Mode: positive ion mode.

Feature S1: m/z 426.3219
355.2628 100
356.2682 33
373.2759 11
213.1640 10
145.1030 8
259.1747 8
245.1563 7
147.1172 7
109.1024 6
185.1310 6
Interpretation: Composition C24H44NO5+; not identified further. This ion alone may not settle the call. Confidence 0.93. It comes off at 311 s.

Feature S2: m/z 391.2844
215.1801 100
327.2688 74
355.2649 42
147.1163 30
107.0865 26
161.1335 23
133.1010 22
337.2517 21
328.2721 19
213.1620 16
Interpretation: Assigned ions: 327.2688 C23H35O+, 215.1801 C16H23+. Putatively 12-Ketolithocholic acid (C24H38O4, [M+H]+): CC12C(=O)CC3C(CCC4CC(O)CCC43C)C1CCC2C(C)CCC(=O)O A positional isomer or stereoisomer could give the same spectrum. Compound class: Lipids and lipid-like molecules > Steroids and steroid derivatives. It comes off at 320 s.

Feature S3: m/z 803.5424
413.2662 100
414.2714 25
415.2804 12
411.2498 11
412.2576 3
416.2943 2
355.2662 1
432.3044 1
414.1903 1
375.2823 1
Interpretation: Fragments: 415.2804 C24H40NaO4+, 413.2662 C24H38NaO4+, 411.2498 C24H36NaO4+. Composition C48H76NaO8+; not identified further. Likely class: Steroids and steroid derivatives. Confidence 1.00. It comes off at 327 s.

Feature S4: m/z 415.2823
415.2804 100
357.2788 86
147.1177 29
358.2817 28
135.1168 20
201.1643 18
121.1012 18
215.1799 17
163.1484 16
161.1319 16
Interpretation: Assigned ions: 357.2788 C24H37O2+, 201.1643 C15H21+, 147.1177 C11H15+, 135.1168 C10H15+. Composition C24H40NaO4+; not identified further. Likely class: Steroids and steroid derivatives. Confidence 1.00. It comes off at 331 s.

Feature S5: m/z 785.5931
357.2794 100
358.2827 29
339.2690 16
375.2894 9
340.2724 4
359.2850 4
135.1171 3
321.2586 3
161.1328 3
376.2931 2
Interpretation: Composition C48H81O8+; not identified further. Likely class: Steroids and steroid derivatives. Confidence 1.00. It comes off at 335 s.
Ranked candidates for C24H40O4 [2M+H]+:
- Deoxycholic acid, CC(CCC(=O)O)C1CCC2C3CCC4CC(O)CCC4(C)C3CC(O)C12C: 30%
- ChenoDeoxyCholic acid, CC(CCC(=O)O)C1CCC2C3C(O)CC4CC(O)CCC4(C)C3CCC12C: 13%
- Hyodeoxycholic acid, CC(CCC(=O)O)C1CCC2C3CC(O)C4CC(O)CCC4(C)C3CCC12C: 5%
- CC(CCC(=O)O)C1CCC2C3CCC4CC(O)CCC4(C)C3C(O)CC12C: 4%
- 1beta,3alpha-Dihydroxy-5beta-cholan-24-oic Acid, CC(CCC(=O)O)C1CCC2C3CCC4CC(O)CC(O)C4(C)C3CCC12C: 3%
- none of these: 45%

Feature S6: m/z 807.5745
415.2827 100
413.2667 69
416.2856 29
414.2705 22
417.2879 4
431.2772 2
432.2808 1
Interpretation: Composition C48H80NaO8+; not identified further. Likely class: Steroids and steroid derivatives. Confidence 1.00. It comes off at 335 s.

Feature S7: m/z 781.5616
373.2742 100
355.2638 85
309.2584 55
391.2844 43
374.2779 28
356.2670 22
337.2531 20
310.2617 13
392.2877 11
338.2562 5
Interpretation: Fragment formulas: 373.2742 C24H37O3+, 355.2638 C24H35O2+, 309.2584 C23H33+. Composition C48H77O8+; not identified further. Likely class: Steroids and steroid derivatives. Confidence 1.00. It comes off at 338 s.

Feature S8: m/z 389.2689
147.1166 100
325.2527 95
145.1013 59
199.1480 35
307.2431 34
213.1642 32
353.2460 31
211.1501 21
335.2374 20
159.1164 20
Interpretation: Peaks explained: 325.2527 C23H33O+, 307.2431 C23H31+, 213.1642 C16H21+, 199.1480 C15H19+, 147.1166 C11H15+, 145.1013 C11H13+. Composition C24H37O4+; not identified further. Likely class: Steroids and steroid derivatives. Confidence 1.00. It comes off at 342 s.

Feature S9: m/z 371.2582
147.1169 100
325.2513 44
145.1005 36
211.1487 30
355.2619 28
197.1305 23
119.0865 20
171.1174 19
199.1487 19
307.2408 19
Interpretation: Fragment formulas: 325.2513 C23H33O+, 147.1169 C11H15+. Composition C24H35O3+; not identified further. Likely class: Steroids and steroid derivatives. Confidence 1.00. It comes off at 343 s.
Ranked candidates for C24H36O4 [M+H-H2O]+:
- 3,12-Diketocholanic acid, CC(CCC(=O)O)C1CCC2C3CCC4CC(=O)CCC4(C)C3CC(=O)C12C: 42%
- none of these: 58%

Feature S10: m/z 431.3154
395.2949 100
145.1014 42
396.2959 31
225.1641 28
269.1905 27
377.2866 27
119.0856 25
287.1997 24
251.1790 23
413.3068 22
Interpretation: Assigned ions: 395.2949 C27H39O2+, 269.1905 C19H25O+, 225.1641 C17H21+, 145.1014 C11H13+. Composition C27H43O4+; not identified further. Likely class: Steroids and steroid derivatives. Confidence 1.00. It comes off at 343 s.
Ranked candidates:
- CC(CCCC(C)C1CCC2C3C(O)CC4CC(O)C(O)CC4(C)C3CC(O)C12C)C(=O)O as [M+H-2H2O]+: 13%
- CC1=C(CCC(C)CO)OC2CC3C4CCC5CC(O)CCC5(C)C4CC(=O)C3(C)C12 as [M+H]+: 5%
- none of these: 82%

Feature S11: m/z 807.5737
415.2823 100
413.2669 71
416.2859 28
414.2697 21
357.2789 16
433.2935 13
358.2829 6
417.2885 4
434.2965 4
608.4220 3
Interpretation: Fragment formulas: 415.2823 C24H40NaO4+, 413.2669 C24H38NaO4+. Composition C48H80NaO8+; not identified further. Likely class: Steroids and steroid derivatives. Confidence 0.96. It comes off at 359 s.

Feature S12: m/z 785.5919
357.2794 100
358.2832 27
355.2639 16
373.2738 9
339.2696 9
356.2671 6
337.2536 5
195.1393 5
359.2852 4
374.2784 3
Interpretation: Fragments: 357.2794 C24H37O2+, 355.2639 C24H35O2+. Composition C48H81O8+; not identified further. Likely class: Steroids and steroid derivatives. Confidence 1.00. It comes off at 360 s.

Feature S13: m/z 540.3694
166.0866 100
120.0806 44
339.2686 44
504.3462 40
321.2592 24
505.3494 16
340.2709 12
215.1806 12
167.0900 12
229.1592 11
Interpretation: Marker ions: 120.0806 phenylalanine immonium. [M+H]+ of Phe-DCA (C33H49NO5); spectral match. CC(CCC(=O)NC(Cc1ccccc1)C(=O)O)C1CCC2C3CCC4CC(O)CCC4(C)C3CC(O)C12C The spectrum does not separate it from Phenylalanine conjugated chenodeoxycholic acid (CC(CCC(=O)NC(Cc1ccccc1)C(=O)O)C1CCC2C3C(O)CC4CC(O)CCC4(C)C3CCC12C). It comes off at 375 s.

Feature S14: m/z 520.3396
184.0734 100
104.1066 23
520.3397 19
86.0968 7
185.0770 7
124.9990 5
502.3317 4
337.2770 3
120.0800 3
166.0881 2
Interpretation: Peaks explained: 184.0734 C5H15NO4P+, 124.9990 C2H6O4P+, 104.1066 C5H14NO+, 86.0968 C5H12N+. Fragments are those of a lysophosphatidylcholine. Mass fits LPC 18:2, C26H50NO7P, as [M+H]+. It comes off at 375 s.

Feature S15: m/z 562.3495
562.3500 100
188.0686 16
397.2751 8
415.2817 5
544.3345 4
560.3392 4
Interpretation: Fragment formulas: 415.2817 C24H40NaO4+, 397.2751 C26H37O3+, 188.0686 C9H11NNaO2+. Phe-DCA, CC(CCC(=O)NC(Cc1ccccc1)C(=O)O)C1CCC2C3CCC4CC(O)CCC4(C)C3CC(O)C12C or a close isomer (C33H49NO5, [M+Na]+). Likely class: Steroids and steroid derivatives. Confidence 0.92. It comes off at 376 s.
Ranked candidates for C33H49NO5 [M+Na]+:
- Phe-DCA, CC(CCC(=O)NC(Cc1ccccc1)C(=O)O)C1CCC2C3CCC4CC(O)CCC4(C)C3CC(O)C12C: 30%
- CC(CCC(=O)NC(Cc1ccccc1)C(=O)O)C1CCC2C3C(O)CC4CCCCC4(C)C3CC(O)C12C (in silico): 5%
- none of these: 65%

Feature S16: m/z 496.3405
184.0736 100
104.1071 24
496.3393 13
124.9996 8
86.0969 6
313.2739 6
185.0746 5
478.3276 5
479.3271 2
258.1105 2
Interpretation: Fragments: 184.0736 C5H15NO4P+, 124.9996 C2H6O4P+, 104.1071 C5H14NO+. Lipid: LPC 16:0 (C24H50NO7P, [M+H]+). It comes off at 388 s.

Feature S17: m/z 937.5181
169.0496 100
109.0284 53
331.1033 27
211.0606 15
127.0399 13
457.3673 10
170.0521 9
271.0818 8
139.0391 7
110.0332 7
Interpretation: Assigned ions: 169.0496 C8H9O4+, 109.0284 C6H5O2+. Composition C49H77O17+; not identified further. Likely class: Prenol lipids. Confidence 0.94. It comes off at 394 s.

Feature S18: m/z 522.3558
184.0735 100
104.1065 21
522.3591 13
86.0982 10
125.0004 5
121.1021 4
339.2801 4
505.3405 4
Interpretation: Main product ions: 184.0735 C5H15NO4P+, 125.0004 C2H6O4P+, 104.1065 C5H14NO+. [M+H]+ of LPC 18:1, C26H52NO7P (rule-based lipid annotation). The chain is known only by its carbons and double bonds. It comes off at 398 s.

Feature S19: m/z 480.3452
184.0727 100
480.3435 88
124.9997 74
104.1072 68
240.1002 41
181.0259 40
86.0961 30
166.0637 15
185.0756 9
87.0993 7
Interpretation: Main product ions: 240.1002 C8H19NO5P+, 184.0727 C5H15NO4P+, 181.0259 C5H10O5P+, 124.9997 C2H6O4P+, 104.1072 C5H14NO+, 86.0961 C5H12N+. Composition C24H51NO6P+; not identified further. Likely class: Glycerophospholipids. Confidence 1.00. It comes off at 399 s.

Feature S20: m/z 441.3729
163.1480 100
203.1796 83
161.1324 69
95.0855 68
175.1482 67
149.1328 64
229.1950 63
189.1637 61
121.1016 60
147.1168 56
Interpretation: Peaks explained: 203.1796 C15H23+, 163.1480 C12H19+, 161.1324 C12H17+. [M+H]+ of Soyaspongenol C (C30H48O2); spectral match. CC1(C)C=CC2(C)CCC3(C)C(=CCC4C5(C)CCC(O)C(C)(CO)C5CCC43C)C2C1 Isomers are not excluded. Class: Lipids and lipid-like molecules > Prenol lipids. It comes off at 434 s.

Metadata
Organism: Acinonyx jubatus
Instrument: maXis
Health: healthy
Material: feces
Treatment: Special Beef diet
Title: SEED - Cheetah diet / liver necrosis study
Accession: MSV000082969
